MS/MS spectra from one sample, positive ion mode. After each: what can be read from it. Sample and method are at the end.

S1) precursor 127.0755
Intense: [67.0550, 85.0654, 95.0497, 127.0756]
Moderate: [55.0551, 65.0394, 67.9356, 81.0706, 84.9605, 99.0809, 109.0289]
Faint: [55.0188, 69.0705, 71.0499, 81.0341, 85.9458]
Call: Composition C7H11O2+; not identified further. Eluted at 0.6 min.
Structure candidates for C7H10O2 [M+H]+, most likely first: Methyl sorbate, CC=CC=CC(=O)OC 32% | not listed 68%
Fragment ions: m/z 127.0756 C7H11O2+ precursor | m/z 99.0809 C6H11O+ loss of CO | m/z 95.0497 C6H7O+ loss of CH4O | m/z 85.0654 C5H9O+ loss of C2H2O | m/z 81.0706 C6H9+ loss of CH2O2 | m/z 81.0341 C5H5O+ loss of C2H6O | m/z 69.0705 C5H9+ loss of C2H2O2 | m/z 67.0550 C5H7+ loss of C2H4O2 | m/z 65.0394 C5H5+ loss of C2H6O2 | m/z 55.0551 C4H7+ loss of C3H4O2

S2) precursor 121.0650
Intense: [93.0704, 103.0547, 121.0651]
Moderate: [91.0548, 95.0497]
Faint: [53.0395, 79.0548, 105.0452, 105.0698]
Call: Composition C8H9O+; not identified further. Class: Benzene and substituted derivatives. Eluted at 1.5 min.
Fragment ions: m/z 121.0651 C8H9O+ precursor | m/z 103.0547 C8H7+ loss of H2O | m/z 95.0497 C6H7O+ loss of C2H2 | m/z 93.0704 C7H9+ loss of CO | m/z 91.0548 C7H7+ loss of CH2O

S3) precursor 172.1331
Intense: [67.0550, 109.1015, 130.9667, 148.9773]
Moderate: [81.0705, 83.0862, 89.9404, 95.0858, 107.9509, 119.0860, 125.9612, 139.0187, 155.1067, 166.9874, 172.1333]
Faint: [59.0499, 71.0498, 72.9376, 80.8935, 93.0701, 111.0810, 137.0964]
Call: Ion C9H18NO2+, likely [M+NH4]+ of C9H14O2; structure open. Eluted at 2.3 min.
Fragment ions: m/z 172.1333 C9H18NO2+ precursor | m/z 155.1067 C9H15O2+ loss of NH3 | m/z 137.0964 C9H13O+ loss of H2O + NH3 | m/z 119.0860 C9H11+ loss of 2 H2O + NH3 | m/z 111.0810 C7H11O+ loss of C2H7NO | m/z 109.1015 C8H13+ loss of CH5NO2 | m/z 95.0858 C7H11+ loss of C2H7NO2 | m/z 83.0862 C6H11+ loss of C3H7NO2 | m/z 81.0705 C6H9+ loss of C3H9NO2 | m/z 71.0498 C4H7O+ | m/z 67.0550 C5H7+ | m/z 59.0499 C3H7O+

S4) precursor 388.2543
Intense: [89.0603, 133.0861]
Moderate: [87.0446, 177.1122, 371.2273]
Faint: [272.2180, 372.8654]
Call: [M+NH4]+ of C16H34O9: Octaethylene glycol, OCCOCCOCCOCCOCCOCCOCCOCCO. Class: Organooxygen compounds. Eluted at 2.4 min.
Structure candidates for C16H34O9 [M+NH4]+, most likely first: Octaethylene glycol, OCCOCCOCCOCCOCCOCCOCCOCCO 91% | not listed 9%
Fragment ions: m/z 371.2273 C16H35O9+ loss of NH3 | m/z 177.1122 C8H17O4+ from *CCOCCOCCOCCO | m/z 133.0861 C6H13O3+ from *CCOCCOCCO | m/z 89.0603 C4H9O2+ from *CCOCCO | m/z 87.0446 C4H7O2+

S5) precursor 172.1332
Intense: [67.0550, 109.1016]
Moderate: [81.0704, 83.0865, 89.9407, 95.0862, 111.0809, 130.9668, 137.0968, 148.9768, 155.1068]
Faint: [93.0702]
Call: Ion C9H18NO2+, likely [M+NH4]+ of C9H14O2; structure open. Eluted at 2.7 min.
Fragment ions: m/z 155.1068 C9H15O2+ loss of NH3 | m/z 137.0968 C9H13O+ loss of H2O + NH3 | m/z 111.0809 C7H11O+ loss of C2H7NO | m/z 109.1016 C8H13+ loss of CH5NO2 | m/z 95.0862 C7H11+ loss of C2H7NO2 | m/z 93.0702 C7H9+ loss of C2H9NO2 | m/z 83.0865 C6H11+ loss of C3H7NO2 | m/z 81.0704 C6H9+ loss of C3H9NO2 | m/z 67.0550 C5H7+

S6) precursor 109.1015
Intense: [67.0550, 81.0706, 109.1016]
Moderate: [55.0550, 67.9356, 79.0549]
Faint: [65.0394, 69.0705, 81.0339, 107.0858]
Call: Composition C8H13+; not identified further. Eluted at 2.8 min.
Fragment ions: m/z 109.1016 C8H13+ precursor | m/z 81.0706 C6H9+ loss of C2H4 | m/z 79.0549 C6H7+ loss of C2H6 | m/z 67.0550 C5H7+ loss of C3H6 | m/z 55.0550 C4H7+ loss of C4H6

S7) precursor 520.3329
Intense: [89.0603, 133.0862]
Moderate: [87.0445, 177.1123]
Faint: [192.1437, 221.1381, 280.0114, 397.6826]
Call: Putatively undecaethylene glycol (C22H46O12, [M+NH4]+): OCCOCCOCCOCCOCCOCCOCCOCCOCCOCCOCCO. Belongs to Organooxygen compounds. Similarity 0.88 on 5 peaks. Eluted at 2.8 min.
Fragment ions: m/z 221.1381 C10H21O5+ from *CCOCCOCCOCCOCCO | m/z 177.1123 C8H17O4+ from *CCOCCOCCOCCO | m/z 133.0862 C6H13O3+ from *CCOCCOCCO | m/z 89.0603 C4H9O2+ from *CCOCCO | m/z 87.0445 C4H7O2+

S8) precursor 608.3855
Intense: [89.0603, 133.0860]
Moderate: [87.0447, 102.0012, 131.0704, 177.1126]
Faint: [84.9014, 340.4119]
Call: [M+NH4]+ of C26H54O14: HO-PEG13-OH, OCCOCCOCCOCCOCCOCCOCCOCCOCCOCCOCCOCCOCCO. Class: Organooxygen compounds. Eluted at 3.0 min.
Structure candidates for C26H54O14 [M+NH4]+, most likely first: HO-PEG13-OH, OCCOCCOCCOCCOCCOCCOCCOCCOCCOCCOCCOCCOCCO 97% | not listed 3%
Fragment ions: m/z 177.1126 C8H17O4+ from *CCOCCOCCOCCO | m/z 133.0860 C6H13O3+ from *CCOCCOCCO | m/z 131.0704 C6H11O3+ | m/z 89.0603 C4H9O2+ from *CCOCCO | m/z 87.0447 C4H7O2+

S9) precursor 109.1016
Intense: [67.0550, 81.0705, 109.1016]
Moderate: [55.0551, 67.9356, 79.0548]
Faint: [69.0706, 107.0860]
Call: Composition C8H13+; not identified further. Eluted at 3.1 min.
Fragment ions: m/z 109.1016 C8H13+ precursor | m/z 81.0705 C6H9+ loss of C2H4 | m/z 79.0548 C6H7+ loss of C2H6 | m/z 67.0550 C5H7+ loss of C3H6 | m/z 55.0551 C4H7+ loss of C4H6

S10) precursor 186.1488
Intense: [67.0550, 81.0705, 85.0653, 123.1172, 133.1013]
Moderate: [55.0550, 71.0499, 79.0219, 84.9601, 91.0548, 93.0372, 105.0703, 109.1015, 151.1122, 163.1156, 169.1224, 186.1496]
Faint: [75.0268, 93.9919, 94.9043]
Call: Composition C10H20NO2+; not identified further. Eluted at 3.2 min.
Fragment ions: m/z 186.1496 C10H20NO2+ precursor | m/z 169.1224 C10H17O2+ loss of NH3 | m/z 151.1122 C10H15O+ loss of H2O + NH3 | m/z 133.1013 C10H13+ loss of 2 H2O + NH3 | m/z 123.1172 C9H15+ loss of CH5NO2 | m/z 109.1015 C8H13+ loss of C2H7NO2 | m/z 105.0703 C8H9+ loss of C2H11NO2 | m/z 91.0548 C7H7+ loss of C3H13NO2 | m/z 85.0653 C5H9O+ | m/z 81.0705 C6H9+ | m/z 71.0499 C4H7O+ | m/z 67.0550 C5H7+ | m/z 55.0550 C4H7+

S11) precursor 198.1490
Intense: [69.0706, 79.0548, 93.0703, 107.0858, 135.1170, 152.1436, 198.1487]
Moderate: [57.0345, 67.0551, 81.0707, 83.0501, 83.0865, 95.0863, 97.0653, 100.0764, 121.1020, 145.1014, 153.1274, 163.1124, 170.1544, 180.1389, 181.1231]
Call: Composition C11H20NO2+; not identified further. Eluted at 3.5 min.
Fragment ions: m/z 198.1487 C11H20NO2+ precursor | m/z 181.1231 C11H17O2+ loss of NH3 | m/z 180.1389 C11H18NO+ loss of H2O | m/z 170.1544 C10H20NO+ loss of CO | m/z 163.1124 C11H15O+ loss of H2O + NH3 | m/z 153.1274 C10H17O+ loss of CH3NO | m/z 152.1436 C10H18N+ loss of CH2O2 | m/z 145.1014 C11H13+ loss of 2 H2O + NH3 | m/z 135.1170 C10H15+ loss of CH5NO2 | m/z 121.1020 C9H13+ loss of C2H7NO2 | m/z 107.0858 C8H11+ loss of C3H9NO2 | m/z 100.0764 C5H10NO+ loss of C6H10O | m/z 97.0653 C6H9O+ | m/z 95.0863 C7H11+ | m/z 93.0703 C7H9+ | m/z 83.0865 C6H11+ | m/z 83.0501 C5H7O+ | m/z 81.0707 C6H9+ | m/z 79.0548 C6H7+ | m/z 69.0706 C5H9+ | m/z 67.0551 C5H7+ | m/z 57.0345 C3H5O+

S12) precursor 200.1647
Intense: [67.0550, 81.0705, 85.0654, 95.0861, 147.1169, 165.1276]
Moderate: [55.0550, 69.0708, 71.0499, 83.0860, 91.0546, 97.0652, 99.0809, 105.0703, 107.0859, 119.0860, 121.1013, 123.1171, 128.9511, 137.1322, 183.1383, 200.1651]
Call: Composition C11H22NO2+; not identified further. Eluted at 3.7 min.
Fragment ions: m/z 200.1651 C11H22NO2+ precursor | m/z 183.1383 C11H19O2+ loss of NH3 | m/z 165.1276 C11H17O+ loss of H2O + NH3 | m/z 147.1169 C11H15+ loss of 2 H2O + NH3 | m/z 137.1322 C10H17+ loss of CH5NO2 | m/z 123.1171 C9H15+ loss of C2H7NO2 | m/z 121.1013 C9H13+ loss of C2H9NO2 | m/z 119.0860 C9H11+ loss of C2H11NO2 | m/z 107.0859 C8H11+ loss of C3H11NO2 | m/z 105.0703 C8H9+ loss of C3H13NO2 | m/z 99.0809 C6H11O+ | m/z 97.0652 C6H9O+ | m/z 95.0861 C7H11+ | m/z 91.0546 C7H7+ | m/z 85.0654 C5H9O+ | m/z 83.0860 C6H11+ | m/z 81.0705 C6H9+ | m/z 71.0499 C4H7O+ | m/z 69.0708 C5H9+ | m/z 67.0550 C5H7+ | m/z 55.0550 C4H7+

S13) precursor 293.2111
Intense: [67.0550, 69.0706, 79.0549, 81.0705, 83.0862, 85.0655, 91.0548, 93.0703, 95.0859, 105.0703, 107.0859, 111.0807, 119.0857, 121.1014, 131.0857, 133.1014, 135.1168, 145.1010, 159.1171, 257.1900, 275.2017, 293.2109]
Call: Composition C18H29O3+; not identified further. Eluted at 4.2 min.
Fragment ions: m/z 293.2109 C18H29O3+ precursor | m/z 275.2017 C18H27O2+ loss of H2O | m/z 257.1900 C18H25O+ loss of 2 H2O | m/z 159.1171 C12H15+ | m/z 145.1010 C11H13+ | m/z 135.1168 C10H15+ | m/z 133.1014 C10H13+ | m/z 131.0857 C10H11+ | m/z 121.1014 C9H13+ | m/z 119.0857 C9H11+ | m/z 111.0807 C7H11O+ | m/z 107.0859 C8H11+ | m/z 105.0703 C8H9+ | m/z 95.0859 C7H11+ | m/z 93.0703 C7H9+ | m/z 91.0548 C7H7+ | m/z 85.0655 C5H9O+ | m/z 83.0862 C6H11+ | m/z 81.0705 C6H9+ | m/z 79.0549 C6H7+ | m/z 69.0706 C5H9+ | m/z 67.0550 C5H7+

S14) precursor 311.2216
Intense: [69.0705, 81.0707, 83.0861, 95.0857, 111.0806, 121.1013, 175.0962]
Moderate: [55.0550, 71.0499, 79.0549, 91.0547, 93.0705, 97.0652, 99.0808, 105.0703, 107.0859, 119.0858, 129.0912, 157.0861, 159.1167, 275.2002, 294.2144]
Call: Composition C18H31O4+; not identified further. Eluted at 4.2 min.
Fragment ions: m/z 175.0962 C8H15O4+ | m/z 159.1167 C12H15+ | m/z 157.0861 C8H13O3+ | m/z 129.0912 C7H13O2+ | m/z 121.1013 C9H13+ | m/z 119.0858 C9H11+ | m/z 111.0806 C7H11O+ | m/z 107.0859 C8H11+ | m/z 105.0703 C8H9+ | m/z 99.0808 C6H11O+ | m/z 97.0652 C6H9O+ | m/z 95.0857 C7H11+ | m/z 93.0705 C7H9+ | m/z 91.0547 C7H7+ | m/z 83.0861 C6H11+ | m/z 81.0707 C6H9+ | m/z 79.0549 C6H7+ | m/z 71.0499 C4H7O+ | m/z 69.0705 C5H9+ | m/z 55.0550 C4H7+

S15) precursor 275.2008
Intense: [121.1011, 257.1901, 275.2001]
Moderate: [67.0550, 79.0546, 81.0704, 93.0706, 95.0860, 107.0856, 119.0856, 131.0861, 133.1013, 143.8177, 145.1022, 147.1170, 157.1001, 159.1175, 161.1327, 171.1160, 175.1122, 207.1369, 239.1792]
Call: Composition C18H27O2+; not identified further. Eluted at 4.3 min.
Fragment ions: m/z 275.2001 C18H27O2+ precursor | m/z 257.1901 C18H25O+ loss of H2O | m/z 175.1122 C12H15O+ | m/z 161.1327 C12H17+ | m/z 159.1175 C12H15+ | m/z 147.1170 C11H15+ | m/z 145.1022 C11H13+ | m/z 133.1013 C10H13+ | m/z 131.0861 C10H11+ | m/z 121.1011 C9H13+ | m/z 119.0856 C9H11+ | m/z 107.0856 C8H11+ | m/z 95.0860 C7H11+ | m/z 93.0706 C7H9+ | m/z 81.0704 C6H9+ | m/z 79.0546 C6H7+ | m/z 67.0550 C5H7+

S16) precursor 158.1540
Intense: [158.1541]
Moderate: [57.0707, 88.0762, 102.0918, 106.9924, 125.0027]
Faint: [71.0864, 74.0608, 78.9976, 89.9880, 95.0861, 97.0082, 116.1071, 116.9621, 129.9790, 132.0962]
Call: Ion C9H20NO+, likely [M+H]+ of C9H19NO; structure open. Eluted at 4.5 min.
Fragment ions: m/z 158.1541 C9H20NO+ precursor | m/z 116.1071 C6H14NO+ loss of C3H6 | m/z 102.0918 C5H12NO+ loss of C4H8 | m/z 95.0861 C7H11+ loss of C2H9NO | m/z 88.0762 C4H10NO+ loss of C5H10 | m/z 74.0608 C3H8NO+ loss of C6H12 | m/z 71.0864 C5H11+ loss of C4H9NO | m/z 57.0707 C4H9+

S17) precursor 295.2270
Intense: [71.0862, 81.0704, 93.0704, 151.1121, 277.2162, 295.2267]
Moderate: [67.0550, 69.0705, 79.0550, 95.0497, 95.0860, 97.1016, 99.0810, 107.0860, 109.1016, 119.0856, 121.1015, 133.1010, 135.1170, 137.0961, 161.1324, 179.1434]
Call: Composition C18H31O3+; not identified further. Eluted at 4.6 min.
Fragment ions: m/z 295.2267 C18H31O3+ precursor | m/z 277.2162 C18H29O2+ loss of H2O | m/z 179.1434 C12H19O+ | m/z 161.1324 C12H17+ | m/z 151.1121 C10H15O+ | m/z 137.0961 C9H13O+ | m/z 135.1170 C10H15+ | m/z 133.1010 C10H13+ | m/z 121.1015 C9H13+ | m/z 119.0856 C9H11+ | m/z 109.1016 C8H13+ | m/z 107.0860 C8H11+ | m/z 99.0810 C6H11O+ | m/z 97.1016 C7H13+ | m/z 95.0860 C7H11+ | m/z 95.0497 C6H7O+ | m/z 93.0704 C7H9+ | m/z 81.0704 C6H9+ | m/z 79.0550 C6H7+ | m/z 71.0862 C5H11+ | m/z 69.0705 C5H9+ | m/z 67.0550 C5H7+

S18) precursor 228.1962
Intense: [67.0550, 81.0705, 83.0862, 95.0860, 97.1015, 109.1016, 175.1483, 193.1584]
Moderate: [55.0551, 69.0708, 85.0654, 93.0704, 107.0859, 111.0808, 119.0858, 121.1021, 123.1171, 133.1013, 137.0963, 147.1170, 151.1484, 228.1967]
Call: Composition C13H26NO2+; not identified further. Class: Fatty Acyls. Eluted at 4.6 min.
Fragment ions: m/z 228.1967 C13H26NO2+ precursor | m/z 193.1584 C13H21O+ loss of H2O + NH3 | m/z 175.1483 C13H19+ loss of 2 H2O + NH3 | m/z 151.1484 C11H19+ loss of C2H7NO2 | m/z 147.1170 C11H15+ loss of C2H11NO2 | m/z 133.1013 C10H13+ loss of C3H13NO2 | m/z 123.1171 C9H15+ | m/z 121.1021 C9H13+ | m/z 119.0858 C9H11+ | m/z 111.0808 C7H11O+ | m/z 109.1016 C8H13+ | m/z 107.0859 C8H11+ | m/z 97.1015 C7H13+ | m/z 95.0860 C7H11+ | m/z 93.0704 C7H9+ | m/z 85.0654 C5H9O+ | m/z 83.0862 C6H11+ | m/z 81.0705 C6H9+ | m/z 69.0708 C5H9+ | m/z 67.0550 C5H7+ | m/z 55.0551 C4H7+

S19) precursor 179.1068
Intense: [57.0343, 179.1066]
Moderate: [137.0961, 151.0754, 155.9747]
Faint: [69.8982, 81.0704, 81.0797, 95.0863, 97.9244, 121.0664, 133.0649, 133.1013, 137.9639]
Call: Composition C11H15O2+; not identified further. Eluted at 5.0 min.
Fragment ions: m/z 179.1066 C11H15O2+ precursor | m/z 151.0754 C9H11O2+ loss of C2H4 | m/z 137.0961 C9H13O+ loss of C2H2O | m/z 133.1013 C10H13+ loss of CH2O2 | m/z 133.0649 C9H9O+ loss of C2H6O | m/z 95.0863 C7H11+ loss of C4H4O2 | m/z 81.0704 C6H9+ loss of C5H6O2 | m/z 57.0343 C3H5O+

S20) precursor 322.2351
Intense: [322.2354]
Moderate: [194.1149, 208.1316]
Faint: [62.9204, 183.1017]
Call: Composition C17H33NNaO3+; not identified further. Class: Carboxylic acids and derivatives. Eluted at 5.0 min.
Fragment ions: m/z 322.2354 C17H33NNaO3+ precursor | m/z 208.1316 C10H19NNaO2+ | m/z 194.1149 C9H17NNaO2+ | m/z 183.1017 C10H15O3+

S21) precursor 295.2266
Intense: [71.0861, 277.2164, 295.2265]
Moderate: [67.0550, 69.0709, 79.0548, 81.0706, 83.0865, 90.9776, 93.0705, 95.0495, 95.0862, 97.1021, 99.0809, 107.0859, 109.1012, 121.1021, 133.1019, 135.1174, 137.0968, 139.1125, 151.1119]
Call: Ion C18H31O3+, likely [M+H]+ of C18H30O3; structure open. Eluted at 5.1 min.
Fragment ions: m/z 295.2265 C18H31O3+ precursor | m/z 277.2164 C18H29O2+ loss of H2O | m/z 151.1119 C10H15O+ | m/z 139.1125 C9H15O+ | m/z 137.0968 C9H13O+ | m/z 135.1174 C10H15+ | m/z 133.1019 C10H13+ | m/z 121.1021 C9H13+ | m/z 109.1012 C8H13+ | m/z 107.0859 C8H11+ | m/z 99.0809 C6H11O+ | m/z 97.1021 C7H13+ | m/z 95.0862 C7H11+ | m/z 95.0495 C6H7O+ | m/z 93.0705 C7H9+ | m/z 83.0865 C6H11+ | m/z 81.0706 C6H9+ | m/z 79.0548 C6H7+ | m/z 71.0861 C5H11+ | m/z 69.0709 C5H9+ | m/z 67.0550 C5H7+

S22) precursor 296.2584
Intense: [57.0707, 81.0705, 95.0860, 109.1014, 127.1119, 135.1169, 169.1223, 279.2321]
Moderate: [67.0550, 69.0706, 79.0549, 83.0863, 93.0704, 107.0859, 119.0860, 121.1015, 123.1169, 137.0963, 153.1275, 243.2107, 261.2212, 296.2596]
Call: Composition C18H34NO2+; not identified further. Eluted at 5.4 min.
Fragment ions: m/z 296.2596 C18H34NO2+ precursor | m/z 279.2321 C18H31O2+ loss of NH3 | m/z 261.2212 C18H29O+ loss of H2O + NH3 | m/z 243.2107 C18H27+ loss of 2 H2O + NH3 | m/z 169.1223 C10H17O2+ | m/z 153.1275 C10H17O+ | m/z 137.0963 C9H13O+ | m/z 135.1169 C10H15+ | m/z 127.1119 C8H15O+ | m/z 123.1169 C9H15+ | m/z 121.1015 C9H13+ | m/z 119.0860 C9H11+ | m/z 109.1014 C8H13+ | m/z 107.0859 C8H11+ | m/z 95.0860 C7H11+ | m/z 93.0704 C7H9+ | m/z 83.0863 C6H11+ | m/z 81.0705 C6H9+ | m/z 79.0549 C6H7+ | m/z 69.0706 C5H9+ | m/z 67.0550 C5H7+ | m/z 57.0707 C4H9+

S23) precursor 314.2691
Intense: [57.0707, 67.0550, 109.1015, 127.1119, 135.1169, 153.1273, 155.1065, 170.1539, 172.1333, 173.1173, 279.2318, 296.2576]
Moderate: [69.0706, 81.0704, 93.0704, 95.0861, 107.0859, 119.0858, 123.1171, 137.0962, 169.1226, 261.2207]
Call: Composition C18H36NO3+; not identified further. Eluted at 5.4 min.
Fragment ions: m/z 279.2318 C18H31O2+ loss of H2O + NH3 | m/z 173.1173 C9H17O3+ | m/z 172.1333 C9H18NO2+ | m/z 170.1539 C10H20NO+ | m/z 169.1226 C10H17O2+ | m/z 155.1065 C9H15O2+ | m/z 153.1273 C10H17O+ | m/z 137.0962 C9H13O+ | m/z 135.1169 C10H15+ | m/z 127.1119 C8H15O+ | m/z 123.1171 C9H15+ | m/z 119.0858 C9H11+ | m/z 109.1015 C8H13+ | m/z 107.0859 C8H11+ | m/z 95.0861 C7H11+ | m/z 93.0704 C7H9+ | m/z 81.0704 C6H9+ | m/z 69.0706 C5H9+ | m/z 67.0550 C5H7+ | m/z 57.0707 C4H9+

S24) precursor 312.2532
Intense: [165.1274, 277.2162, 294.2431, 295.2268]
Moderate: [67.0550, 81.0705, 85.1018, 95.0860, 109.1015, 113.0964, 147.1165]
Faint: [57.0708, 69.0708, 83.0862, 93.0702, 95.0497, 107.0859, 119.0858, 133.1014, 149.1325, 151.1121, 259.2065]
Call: Composition C18H34NO3+; not identified further. Eluted at 5.4 min.
Fragment ions: m/z 295.2268 C18H31O3+ loss of NH3 | m/z 294.2431 C18H32NO2+ loss of H2O | m/z 277.2162 C18H29O2+ loss of H2O + NH3 | m/z 165.1274 C11H17O+ | m/z 147.1165 C11H15+ | m/z 113.0964 C7H13O+ | m/z 109.1015 C8H13+ | m/z 107.0859 C8H11+ | m/z 95.0860 C7H11+ | m/z 95.0497 C6H7O+ | m/z 85.1018 C6H13+ | m/z 81.0705 C6H9+ | m/z 69.0708 C5H9+ | m/z 67.0550 C5H7+

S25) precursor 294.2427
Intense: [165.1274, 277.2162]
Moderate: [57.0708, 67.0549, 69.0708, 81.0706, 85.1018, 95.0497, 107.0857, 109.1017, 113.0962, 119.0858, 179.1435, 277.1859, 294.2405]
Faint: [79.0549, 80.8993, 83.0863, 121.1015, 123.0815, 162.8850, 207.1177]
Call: Composition C18H32NO2+; not identified further. Eluted at 5.4 min.
Fragment ions: m/z 294.2405 C18H32NO2+ precursor | m/z 277.2162 C18H29O2+ loss of NH3 | m/z 179.1435 C12H19O+ | m/z 165.1274 C11H17O+ | m/z 123.0815 C8H11O+ | m/z 121.1015 C9H13+ | m/z 119.0858 C9H11+ | m/z 113.0962 C7H13O+ | m/z 109.1017 C8H13+ | m/z 107.0857 C8H11+ | m/z 95.0497 C6H7O+ | m/z 85.1018 C6H13+ | m/z 83.0863 C6H11+ | m/z 81.0706 C6H9+ | m/z 79.0549 C6H7+ | m/z 69.0708 C5H9+ | m/z 67.0549 C5H7+ | m/z 57.0708 C4H9+

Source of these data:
Mass spectrometer: Q Exactive
Project: samples run for paper
